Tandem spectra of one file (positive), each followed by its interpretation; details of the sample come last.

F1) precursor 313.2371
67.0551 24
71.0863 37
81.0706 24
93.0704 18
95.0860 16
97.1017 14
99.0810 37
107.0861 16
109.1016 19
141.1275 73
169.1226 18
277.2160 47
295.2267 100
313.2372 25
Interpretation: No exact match. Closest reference: FA 18:2;O ([M+H]+ 297.2424), shifted by +15.9949 (+O). That gives C18H32O4 ([M+H]+). The formula is firmer than the structure. Retention time: 22.6 min.
Fragment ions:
  67.0551 C5H7+
  71.0863 C5H11+
  81.0706 C6H9+
  93.0704 C7H9+
  95.0860 C7H11+
  97.1017 C7H13+
  99.0810 C6H11O+
  107.0861 C8H11+
  109.1016 C8H13+
  169.1226 C10H17O2+
  277.2160 C18H29O2+
  295.2267 C18H31O3+
  313.2372 C18H33O4+ precursor

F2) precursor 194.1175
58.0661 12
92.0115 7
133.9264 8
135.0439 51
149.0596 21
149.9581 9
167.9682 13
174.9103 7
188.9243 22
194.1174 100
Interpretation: The ion is C11H16NO2+. Retention time: 21.4 min.
Fragment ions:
  58.0661 C3H8N+
  135.0439 C8H7O2+
  149.0596 C9H9O2+
  194.1174 C11H16NO2+ precursor
Structure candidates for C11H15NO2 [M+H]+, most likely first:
  3,4-Methylenedioxy-N-methylamphetamine (MDMA), CNC(C)Cc1ccc2c(c1)OCO2 (42%)
  1,3-Benzodioxolylbutanamine, CCC(N)Cc1ccc2c(c1)OCO2 (7%)
  Lobivine, CN(C)CCc1ccc2c(c1)OCO2 (6%)
  3,4-Methylenedioxyphentermine, CC(C)(N)Cc1ccc2c(c1)OCO2 (4%)
  not listed (41%)

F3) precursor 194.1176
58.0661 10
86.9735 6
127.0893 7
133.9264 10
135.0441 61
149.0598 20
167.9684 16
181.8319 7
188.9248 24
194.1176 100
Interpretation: The ion is C11H16NO2+. Retention time: 17.8 min.
Fragment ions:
  58.0661 C3H8N+
  135.0441 C8H7O2+
  149.0598 C9H9O2+
  194.1176 C11H16NO2+ precursor
Structure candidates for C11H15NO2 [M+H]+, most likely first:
  3,4-Methylenedioxy-N-methylamphetamine (MDMA), CNC(C)Cc1ccc2c(c1)OCO2 (42%)
  1,3-Benzodioxolylbutanamine, CCC(N)Cc1ccc2c(c1)OCO2 (7%)
  Lobivine, CN(C)CCc1ccc2c(c1)OCO2 (6%)
  3,4-Methylenedioxyphentermine, CC(C)(N)Cc1ccc2c(c1)OCO2 (4%)
  not listed (41%)

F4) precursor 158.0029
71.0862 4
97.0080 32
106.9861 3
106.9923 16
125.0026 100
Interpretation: Unknown. Retention time: 15.2 min.

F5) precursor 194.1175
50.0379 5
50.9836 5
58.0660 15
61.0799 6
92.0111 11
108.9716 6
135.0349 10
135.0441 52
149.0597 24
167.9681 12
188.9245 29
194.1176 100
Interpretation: The ion is C11H16NO2+. Retention time: 21.2 min.
Fragment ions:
  58.0660 C3H8N+
  135.0441 C8H7O2+
  149.0597 C9H9O2+
  194.1176 C11H16NO2+ precursor
Structure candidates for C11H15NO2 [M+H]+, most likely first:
  3,4-Methylenedioxy-N-methylamphetamine (MDMA), CNC(C)Cc1ccc2c(c1)OCO2 (41%)
  1,3-Benzodioxolylbutanamine, CCC(N)Cc1ccc2c(c1)OCO2 (7%)
  Lobivine, CN(C)CCc1ccc2c(c1)OCO2 (6%)
  3,4-Methylenedioxyphentermine, CC(C)(N)Cc1ccc2c(c1)OCO2 (4%)
  not listed (42%)

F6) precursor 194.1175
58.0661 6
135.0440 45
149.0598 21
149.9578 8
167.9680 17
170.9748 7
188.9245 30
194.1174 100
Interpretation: The ion is C11H16NO2+. Retention time: 19.3 min.
Fragment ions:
  58.0661 C3H8N+
  135.0440 C8H7O2+
  149.0598 C9H9O2+
  194.1174 C11H16NO2+ precursor
Structure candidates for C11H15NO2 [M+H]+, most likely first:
  3,4-Methylenedioxy-N-methylamphetamine (MDMA), CNC(C)Cc1ccc2c(c1)OCO2 (42%)
  1,3-Benzodioxolylbutanamine, CCC(N)Cc1ccc2c(c1)OCO2 (7%)
  Lobivine, CN(C)CCc1ccc2c(c1)OCO2 (6%)
  3,4-Methylenedioxyphentermine, CC(C)(N)Cc1ccc2c(c1)OCO2 (4%)
  not listed (41%)

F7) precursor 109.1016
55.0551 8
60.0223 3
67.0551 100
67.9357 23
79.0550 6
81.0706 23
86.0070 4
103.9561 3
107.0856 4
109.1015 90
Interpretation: The ion is C8H13+. Retention time: 17.4 min.
Fragment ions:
  55.0551 C4H7+
  67.0551 C5H7+
  79.0550 C6H7+
  81.0706 C6H9+
  109.1015 C8H13+ precursor

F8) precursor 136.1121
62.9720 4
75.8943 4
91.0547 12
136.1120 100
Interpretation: The ion is C9H14N+. Retention time: 21.9 min.
Fragment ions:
  91.0547 C7H7+
  136.1120 C9H14N+ precursor

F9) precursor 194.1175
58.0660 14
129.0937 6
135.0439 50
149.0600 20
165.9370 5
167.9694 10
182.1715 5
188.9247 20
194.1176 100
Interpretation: The ion is C11H16NO2+. Retention time: 22.3 min.
Fragment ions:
  58.0660 C3H8N+
  135.0439 C8H7O2+
  149.0600 C9H9O2+
  194.1176 C11H16NO2+ precursor
Structure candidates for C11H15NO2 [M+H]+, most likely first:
  3,4-Methylenedioxy-N-methylamphetamine (MDMA), CNC(C)Cc1ccc2c(c1)OCO2 (42%)
  1,3-Benzodioxolylbutanamine, CCC(N)Cc1ccc2c(c1)OCO2 (7%)
  Lobivine, CN(C)CCc1ccc2c(c1)OCO2 (6%)
  3,4-Methylenedioxyphentermine, CC(C)(N)Cc1ccc2c(c1)OCO2 (4%)
  not listed (41%)

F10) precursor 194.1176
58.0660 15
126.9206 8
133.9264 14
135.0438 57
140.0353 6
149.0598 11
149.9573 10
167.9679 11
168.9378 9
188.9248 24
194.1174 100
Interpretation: The ion is C11H16NO2+. Retention time: 19.1 min.
Fragment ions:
  58.0660 C3H8N+
  135.0438 C8H7O2+
  149.0598 C9H9O2+
  194.1174 C11H16NO2+ precursor
Structure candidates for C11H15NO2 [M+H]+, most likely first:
  3,4-Methylenedioxy-N-methylamphetamine (MDMA), CNC(C)Cc1ccc2c(c1)OCO2 (41%)
  1,3-Benzodioxolylbutanamine, CCC(N)Cc1ccc2c(c1)OCO2 (7%)
  Lobivine, CN(C)CCc1ccc2c(c1)OCO2 (6%)
  3,4-Methylenedioxyphentermine, CC(C)(N)Cc1ccc2c(c1)OCO2 (4%)
  not listed (42%)

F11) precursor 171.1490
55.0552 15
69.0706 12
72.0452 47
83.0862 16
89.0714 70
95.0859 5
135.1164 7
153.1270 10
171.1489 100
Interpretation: Ion C9H19N2O+, likely [M+H]+ of C9H18N2O; structure open. Retention time: 19.6 min.
Fragment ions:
  55.0552 C4H7+
  69.0706 C5H9+
  72.0452 C3H6NO+
  83.0862 C6H11+
  89.0714 C3H9N2O+
  95.0859 C7H11+
  171.1489 C9H19N2O+ precursor
Structure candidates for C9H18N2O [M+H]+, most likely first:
  3-Cyclohexyl-1,1-dimethylurea, CN(C)C(=O)NC1CCCCC1 (49%)
  not listed (51%)

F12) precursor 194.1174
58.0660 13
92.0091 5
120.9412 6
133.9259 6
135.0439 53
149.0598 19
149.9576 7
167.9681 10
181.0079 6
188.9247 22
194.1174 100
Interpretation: The ion is C11H16NO2+. Retention time: 20.8 min.
Fragment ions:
  58.0660 C3H8N+
  135.0439 C8H7O2+
  149.0598 C9H9O2+
  194.1174 C11H16NO2+ precursor
Structure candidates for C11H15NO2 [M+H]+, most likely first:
  3,4-Methylenedioxy-N-methylamphetamine (MDMA), CNC(C)Cc1ccc2c(c1)OCO2 (42%)
  1,3-Benzodioxolylbutanamine, CCC(N)Cc1ccc2c(c1)OCO2 (7%)
  Lobivine, CN(C)CCc1ccc2c(c1)OCO2 (6%)
  3,4-Methylenedioxyphentermine, CC(C)(N)Cc1ccc2c(c1)OCO2 (4%)
  not listed (41%)

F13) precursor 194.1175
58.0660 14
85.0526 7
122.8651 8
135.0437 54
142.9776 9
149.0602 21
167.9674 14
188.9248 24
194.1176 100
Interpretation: The ion is C11H16NO2+. Retention time: 18.0 min.
Fragment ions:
  58.0660 C3H8N+
  135.0437 C8H7O2+
  149.0602 C9H9O2+
  194.1176 C11H16NO2+ precursor
Structure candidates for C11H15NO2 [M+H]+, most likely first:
  3,4-Methylenedioxy-N-methylamphetamine (MDMA), CNC(C)Cc1ccc2c(c1)OCO2 (41%)
  1,3-Benzodioxolylbutanamine, CCC(N)Cc1ccc2c(c1)OCO2 (7%)
  Lobivine, CN(C)CCc1ccc2c(c1)OCO2 (6%)
  3,4-Methylenedioxyphentermine, CC(C)(N)Cc1ccc2c(c1)OCO2 (4%)
  not listed (42%)

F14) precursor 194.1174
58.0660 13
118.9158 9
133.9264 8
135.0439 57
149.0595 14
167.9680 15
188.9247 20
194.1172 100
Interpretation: The ion is C11H16NO2+. Retention time: 20.5 min.
Fragment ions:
  58.0660 C3H8N+
  135.0439 C8H7O2+
  149.0595 C9H9O2+
  194.1172 C11H16NO2+ precursor
Structure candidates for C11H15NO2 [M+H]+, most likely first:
  3,4-Methylenedioxy-N-methylamphetamine (MDMA), CNC(C)Cc1ccc2c(c1)OCO2 (42%)
  1,3-Benzodioxolylbutanamine, CCC(N)Cc1ccc2c(c1)OCO2 (7%)
  Lobivine, CN(C)CCc1ccc2c(c1)OCO2 (6%)
  3,4-Methylenedioxyphentermine, CC(C)(N)Cc1ccc2c(c1)OCO2 (4%)
  not listed (41%)

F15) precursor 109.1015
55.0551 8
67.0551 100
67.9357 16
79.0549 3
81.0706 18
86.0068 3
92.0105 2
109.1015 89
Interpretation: The ion is C8H13+. Retention time: 19.7 min.
Fragment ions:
  55.0551 C4H7+
  67.0551 C5H7+
  81.0706 C6H9+
  109.1015 C8H13+ precursor

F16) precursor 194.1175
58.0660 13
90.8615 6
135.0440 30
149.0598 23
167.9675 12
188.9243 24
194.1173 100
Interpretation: The ion is C11H16NO2+. Retention time: 18.5 min.
Fragment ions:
  58.0660 C3H8N+
  135.0440 C8H7O2+
  149.0598 C9H9O2+
  194.1173 C11H16NO2+ precursor
Structure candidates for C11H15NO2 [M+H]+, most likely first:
  3,4-Methylenedioxy-N-methylamphetamine (MDMA), CNC(C)Cc1ccc2c(c1)OCO2 (42%)
  1,3-Benzodioxolylbutanamine, CCC(N)Cc1ccc2c(c1)OCO2 (7%)
  Lobivine, CN(C)CCc1ccc2c(c1)OCO2 (6%)
  3,4-Methylenedioxyphentermine, CC(C)(N)Cc1ccc2c(c1)OCO2 (4%)
  not listed (41%)

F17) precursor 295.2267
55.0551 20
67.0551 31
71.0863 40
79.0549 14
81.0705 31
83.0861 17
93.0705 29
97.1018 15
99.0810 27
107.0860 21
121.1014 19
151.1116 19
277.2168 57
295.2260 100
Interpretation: The ion is C18H31O3+. Retention time: 22.7 min.
Fragment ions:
  55.0551 C4H7+
  67.0551 C5H7+
  71.0863 C5H11+
  79.0549 C6H7+
  81.0705 C6H9+
  83.0861 C6H11+
  93.0705 C7H9+
  97.1018 C7H13+
  99.0810 C6H11O+
  107.0860 C8H11+
  121.1014 C9H13+
  151.1116 C10H15O+
  277.2168 C18H29O2+
  295.2260 C18H31O3+ precursor

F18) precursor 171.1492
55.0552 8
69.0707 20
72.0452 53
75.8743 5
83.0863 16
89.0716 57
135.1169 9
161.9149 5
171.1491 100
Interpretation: Ion C9H19N2O+, likely [M+H]+ of C9H18N2O; structure open. Retention time: 18.9 min.
Fragment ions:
  55.0552 C4H7+
  69.0707 C5H9+
  72.0452 C3H6NO+
  83.0863 C6H11+
  89.0716 C3H9N2O+
  171.1491 C9H19N2O+ precursor
Structure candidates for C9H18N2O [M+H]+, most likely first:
  3-Cyclohexyl-1,1-dimethylurea, CN(C)C(=O)NC1CCCCC1 (49%)
  not listed (51%)

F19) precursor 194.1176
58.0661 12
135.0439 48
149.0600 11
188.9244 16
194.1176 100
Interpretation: The ion is C11H16NO2+. Retention time: 22.0 min.
Fragment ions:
  58.0661 C3H8N+
  135.0439 C8H7O2+
  149.0600 C9H9O2+
  194.1176 C11H16NO2+ precursor
Structure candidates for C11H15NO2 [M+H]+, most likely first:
  3,4-Methylenedioxy-N-methylamphetamine (MDMA), CNC(C)Cc1ccc2c(c1)OCO2 (42%)
  1,3-Benzodioxolylbutanamine, CCC(N)Cc1ccc2c(c1)OCO2 (7%)
  Lobivine, CN(C)CCc1ccc2c(c1)OCO2 (6%)
  3,4-Methylenedioxyphentermine, CC(C)(N)Cc1ccc2c(c1)OCO2 (4%)
  not listed (41%)

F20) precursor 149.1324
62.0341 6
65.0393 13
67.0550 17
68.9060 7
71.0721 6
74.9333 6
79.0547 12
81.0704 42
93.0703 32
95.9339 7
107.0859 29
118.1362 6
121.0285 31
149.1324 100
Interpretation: The ion is C11H17+. Retention time: 19.8 min.
Fragment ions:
  65.0393 C5H5+
  67.0550 C5H7+
  79.0547 C6H7+
  81.0704 C6H9+
  93.0703 C7H9+
  107.0859 C8H11+
  149.1324 C11H17+ precursor

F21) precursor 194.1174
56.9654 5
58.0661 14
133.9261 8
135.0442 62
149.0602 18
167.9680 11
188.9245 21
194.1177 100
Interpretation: The ion is C11H16NO2+. Retention time: 19.7 min.
Fragment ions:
  58.0661 C3H8N+
  135.0442 C8H7O2+
  149.0602 C9H9O2+
  194.1177 C11H16NO2+ precursor
Structure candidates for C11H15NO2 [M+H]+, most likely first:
  3,4-Methylenedioxy-N-methylamphetamine (MDMA), CNC(C)Cc1ccc2c(c1)OCO2 (42%)
  1,3-Benzodioxolylbutanamine, CCC(N)Cc1ccc2c(c1)OCO2 (7%)
  Lobivine, CN(C)CCc1ccc2c(c1)OCO2 (6%)
  3,4-Methylenedioxyphentermine, CC(C)(N)Cc1ccc2c(c1)OCO2 (4%)
  not listed (41%)

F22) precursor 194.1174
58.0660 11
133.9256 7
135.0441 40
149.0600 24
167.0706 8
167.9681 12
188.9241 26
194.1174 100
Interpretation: The ion is C11H16NO2+. Retention time: 16.3 min.
Fragment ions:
  58.0660 C3H8N+
  135.0441 C8H7O2+
  149.0600 C9H9O2+
  194.1174 C11H16NO2+ precursor
Structure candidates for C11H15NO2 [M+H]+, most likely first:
  3,4-Methylenedioxy-N-methylamphetamine (MDMA), CNC(C)Cc1ccc2c(c1)OCO2 (42%)
  1,3-Benzodioxolylbutanamine, CCC(N)Cc1ccc2c(c1)OCO2 (7%)
  Lobivine, CN(C)CCc1ccc2c(c1)OCO2 (6%)
  3,4-Methylenedioxyphentermine, CC(C)(N)Cc1ccc2c(c1)OCO2 (4%)
  not listed (41%)

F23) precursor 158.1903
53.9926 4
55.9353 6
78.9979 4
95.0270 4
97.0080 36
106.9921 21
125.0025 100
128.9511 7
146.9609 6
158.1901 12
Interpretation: No annotation. Retention time: 16.8 min.

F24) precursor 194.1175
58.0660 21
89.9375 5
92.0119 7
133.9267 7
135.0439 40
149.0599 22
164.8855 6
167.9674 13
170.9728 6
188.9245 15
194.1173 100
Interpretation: The ion is C11H16NO2+. Retention time: 22.2 min.
Fragment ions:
  58.0660 C3H8N+
  135.0439 C8H7O2+
  149.0599 C9H9O2+
  194.1173 C11H16NO2+ precursor
Structure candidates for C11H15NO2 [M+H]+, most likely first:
  3,4-Methylenedioxy-N-methylamphetamine (MDMA), CNC(C)Cc1ccc2c(c1)OCO2 (41%)
  1,3-Benzodioxolylbutanamine, CCC(N)Cc1ccc2c(c1)OCO2 (7%)
  Lobivine, CN(C)CCc1ccc2c(c1)OCO2 (6%)
  3,4-Methylenedioxyphentermine, CC(C)(N)Cc1ccc2c(c1)OCO2 (4%)
  not listed (42%)

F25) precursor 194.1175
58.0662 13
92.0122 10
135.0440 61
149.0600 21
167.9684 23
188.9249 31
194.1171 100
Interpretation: The ion is C11H16NO2+. Retention time: 17.0 min.
Fragment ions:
  58.0662 C3H8N+
  135.0440 C8H7O2+
  149.0600 C9H9O2+
  194.1171 C11H16NO2+ precursor
Structure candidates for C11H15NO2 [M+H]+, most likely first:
  3,4-Methylenedioxy-N-methylamphetamine (MDMA), CNC(C)Cc1ccc2c(c1)OCO2 (42%)
  1,3-Benzodioxolylbutanamine, CCC(N)Cc1ccc2c(c1)OCO2 (7%)
  Lobivine, CN(C)CCc1ccc2c(c1)OCO2 (6%)
  3,4-Methylenedioxyphentermine, CC(C)(N)Cc1ccc2c(c1)OCO2 (4%)
  not listed (41%)

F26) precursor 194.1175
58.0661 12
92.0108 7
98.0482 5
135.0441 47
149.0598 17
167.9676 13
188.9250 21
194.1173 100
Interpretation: The ion is C11H16NO2+. Retention time: 22.7 min.
Fragment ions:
  58.0661 C3H8N+
  135.0441 C8H7O2+
  149.0598 C9H9O2+
  194.1173 C11H16NO2+ precursor
Structure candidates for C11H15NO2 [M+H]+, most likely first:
  3,4-Methylenedioxy-N-methylamphetamine (MDMA), CNC(C)Cc1ccc2c(c1)OCO2 (42%)
  1,3-Benzodioxolylbutanamine, CCC(N)Cc1ccc2c(c1)OCO2 (7%)
  Lobivine, CN(C)CCc1ccc2c(c1)OCO2 (6%)
  3,4-Methylenedioxyphentermine, CC(C)(N)Cc1ccc2c(c1)OCO2 (4%)
  not listed (41%)

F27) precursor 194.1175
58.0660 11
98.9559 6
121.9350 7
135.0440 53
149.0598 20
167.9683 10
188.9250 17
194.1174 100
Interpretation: The ion is C11H16NO2+. Retention time: 21.0 min.
Fragment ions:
  58.0660 C3H8N+
  135.0440 C8H7O2+
  149.0598 C9H9O2+
  194.1174 C11H16NO2+ precursor
Structure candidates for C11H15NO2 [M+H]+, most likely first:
  3,4-Methylenedioxy-N-methylamphetamine (MDMA), CNC(C)Cc1ccc2c(c1)OCO2 (42%)
  1,3-Benzodioxolylbutanamine, CCC(N)Cc1ccc2c(c1)OCO2 (7%)
  Lobivine, CN(C)CCc1ccc2c(c1)OCO2 (6%)
  3,4-Methylenedioxyphentermine, CC(C)(N)Cc1ccc2c(c1)OCO2 (4%)
  not listed (41%)

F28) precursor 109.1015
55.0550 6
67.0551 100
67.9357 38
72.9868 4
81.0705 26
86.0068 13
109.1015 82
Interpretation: The ion is C8H13+. Retention time: 20.1 min.
Fragment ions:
  55.0550 C4H7+
  67.0551 C5H7+
  81.0705 C6H9+
  109.1015 C8H13+ precursor

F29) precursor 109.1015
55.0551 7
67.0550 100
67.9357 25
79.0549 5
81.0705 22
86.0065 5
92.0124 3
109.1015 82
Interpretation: The ion is C8H13+. Retention time: 15.1 min.
Fragment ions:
  55.0551 C4H7+
  67.0550 C5H7+
  79.0549 C6H7+
  81.0705 C6H9+
  109.1015 C8H13+ precursor

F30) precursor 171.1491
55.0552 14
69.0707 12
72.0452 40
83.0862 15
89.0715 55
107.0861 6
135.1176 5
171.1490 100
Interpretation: Ion C9H19N2O+, likely [M+H]+ of C9H18N2O; structure open. Retention time: 21.5 min.
Fragment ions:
  55.0552 C4H7+
  69.0707 C5H9+
  72.0452 C3H6NO+
  83.0862 C6H11+
  89.0715 C3H9N2O+
  107.0861 C8H11+
  171.1490 C9H19N2O+ precursor
Structure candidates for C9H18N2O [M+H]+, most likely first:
  3-Cyclohexyl-1,1-dimethylurea, CN(C)C(=O)NC1CCCCC1 (49%)
  not listed (51%)

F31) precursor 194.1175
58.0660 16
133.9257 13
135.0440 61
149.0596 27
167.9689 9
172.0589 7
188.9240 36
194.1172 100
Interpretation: The ion is C11H16NO2+. Retention time: 19.5 min.
Fragment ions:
  58.0660 C3H8N+
  135.0440 C8H7O2+
  149.0596 C9H9O2+
  194.1172 C11H16NO2+ precursor
Structure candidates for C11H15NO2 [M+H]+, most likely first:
  3,4-Methylenedioxy-N-methylamphetamine (MDMA), CNC(C)Cc1ccc2c(c1)OCO2 (42%)
  1,3-Benzodioxolylbutanamine, CCC(N)Cc1ccc2c(c1)OCO2 (7%)
  Lobivine, CN(C)CCc1ccc2c(c1)OCO2 (6%)
  3,4-Methylenedioxyphentermine, CC(C)(N)Cc1ccc2c(c1)OCO2 (4%)
  not listed (41%)

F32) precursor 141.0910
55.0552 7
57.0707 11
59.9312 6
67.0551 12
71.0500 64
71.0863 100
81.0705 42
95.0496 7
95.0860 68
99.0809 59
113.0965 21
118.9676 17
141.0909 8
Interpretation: The ion is C8H13O2+. Retention time: 17.5 min.
Fragment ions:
  55.0552 C4H7+
  57.0707 C4H9+
  67.0551 C5H7+
  71.0500 C4H7O+
  71.0863 C5H11+
  81.0705 C6H9+
  95.0496 C6H7O+
  95.0860 C7H11+
  99.0809 C6H11O+
  113.0965 C7H13O+
  141.0909 C8H13O2+ precursor

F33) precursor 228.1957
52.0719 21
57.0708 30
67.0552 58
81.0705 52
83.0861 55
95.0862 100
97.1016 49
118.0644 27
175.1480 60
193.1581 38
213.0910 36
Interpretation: The ion is C13H26NO2+. Retention time: 22.6 min.
Fragment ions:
  57.0708 C4H9+
  67.0552 C5H7+
  81.0705 C6H9+
  83.0861 C6H11+
  95.0862 C7H11+
  97.1016 C7H13+
  175.1480 C13H19+
Structure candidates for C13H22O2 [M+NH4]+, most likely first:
  [(2E,5Z)-undeca-2,5-dienyl] acetate, CCCCCC=CCC=CCOC(C)=O (18%)
  [(E)-dec-2-enyl] prop-2-enoate, C=CC(=O)OCC=CCCCCCCC (9%)
  Hydroxymethylpentylcyclohexenecarboxaldehyde, CC(C)(O)CCCC1=CCC(C=O)CC1 (3%)
  not listed (70%)

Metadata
MS platform: Q Exactive
Material: sewage sludge
Method: iterative inclusion list acquisition
Data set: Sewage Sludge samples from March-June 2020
